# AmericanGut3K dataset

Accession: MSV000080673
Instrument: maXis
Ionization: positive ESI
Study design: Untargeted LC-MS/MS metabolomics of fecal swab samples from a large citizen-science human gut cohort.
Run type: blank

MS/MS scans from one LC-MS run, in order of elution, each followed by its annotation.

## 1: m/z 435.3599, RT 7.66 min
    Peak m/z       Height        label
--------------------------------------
     98.9839          100     H4O4P+
    116.9944           26
    173.9951           10
    198.9949            7
     80.9739            6     H2O3P+
     79.0387            6
    212.2330            5
    157.0016            5
    146.9197            5
    193.0556            4
ID: [M+H]+ of C24H51O4P: Tris(2-ethylhexyl)phosphate, CCCCC(CC)COP(=O)(OCC(CC)CCCC)OCC(CC)CCCC, or an isomer much like it. Class: Organic phosphoric acids and derivatives.
Structure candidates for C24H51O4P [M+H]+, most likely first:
  44% Tris(2-ethylhexyl)phosphate, CCCCC(CC)COP(=O)(OCC(CC)CCCC)OCC(CC)CCCC
  56% something else

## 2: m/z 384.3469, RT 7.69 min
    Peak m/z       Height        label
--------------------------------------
    338.3430          100  C22H44NO+
    339.3468           14
    128.1061           13   C7H14NO+
    321.3146           12   C22H41O+
    282.2789            8  C18H36NO+
    303.3041            7    C22H39+
    322.3193            7
    107.0860            5     C8H11+
    338.2831            5
    111.0805            4    C7H11O+
ID: Ion C23H46NO3+, likely [M+H]+ of C23H45NO3; structure open.
Structure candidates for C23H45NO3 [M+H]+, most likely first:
  19% 23-amino-23-oxotricosanoic acid, NC(=O)CCCCCCCCCCCCCCCCCCCCCC(=O)O
  81% something else

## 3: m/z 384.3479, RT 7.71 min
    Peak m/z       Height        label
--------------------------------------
    338.3423          100  C22H44NO+
    339.3443           18
    321.3129           13   C22H41O+
     81.0681            5
     97.1001            5     C7H13+
    328.8854            4
    237.2224            3
    109.1016            3
     83.0870            3
    149.1324            3
ID: Ion C23H46NO3+, likely [M+H]+ of C23H45NO3; structure open.
Structure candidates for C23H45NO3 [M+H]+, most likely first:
  9% 23-amino-23-oxotricosanoic acid, NC(=O)CCCCCCCCCCCCCCCCCCCCCC(=O)O
  5% 2-amino-8-oxotricosanoic acid, CCCCCCCCCCCCCCCC(=O)CCCCCC(N)C(=O)O
  86% something else

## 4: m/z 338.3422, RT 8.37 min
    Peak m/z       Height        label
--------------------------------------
    338.3409          100 C22H44NO+ (precursor)
    321.3147           17   C22H41O+
     83.0855            7     C6H11+
     97.1016            7     C7H13+
    303.3058            5    C22H39+
    322.3229            4
    125.1317            4     C9H17+
    156.1361            4
     85.1002            3     C6H13+
    304.3101            3
ID: Ion C22H44NO+, likely [M+H]+ of C22H43NO; structure open. Class: Fatty Acyls.

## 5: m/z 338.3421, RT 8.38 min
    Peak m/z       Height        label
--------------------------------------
    338.3416          100 C22H44NO+ (precursor)
    321.3138           17   C22H41O+
     83.0849            7     C6H11+
    303.3047            6    C22H39+
    114.0929            6
     97.1019            6     C7H13+
    322.3208            5
    111.1158            4     C8H15+
     97.0668            4
    100.0750            3   C5H10NO+
ID: Ion C22H44NO+, likely [M+H]+ of C22H43NO; structure open. Class: Fatty Acyls.

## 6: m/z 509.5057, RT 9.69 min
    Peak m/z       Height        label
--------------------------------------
    509.5031          100 C32H65N2O2+ (precursor)
    254.2483           85  C16H32NO+
    282.2796           75  C18H36NO+
    283.2820           45
    253.2656           25
    255.2502           24
    299.3036           20 C18H39N2O+
    271.2751           13 C16H35N2O+
    226.2151           10  C14H28NO+
    227.2243            9
ID: Ion C32H65N2O2+, likely [M+H]+ of C32H64N2O2; structure open. Class: Fatty Acyls.
Structure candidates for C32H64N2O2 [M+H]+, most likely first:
  50% N-[2-(tetradecanoylamino)ethyl]hexadecanamide, CCCCCCCCCCCCCCCC(=O)NCCNC(=O)CCCCCCCCCCCCC
  50% something else
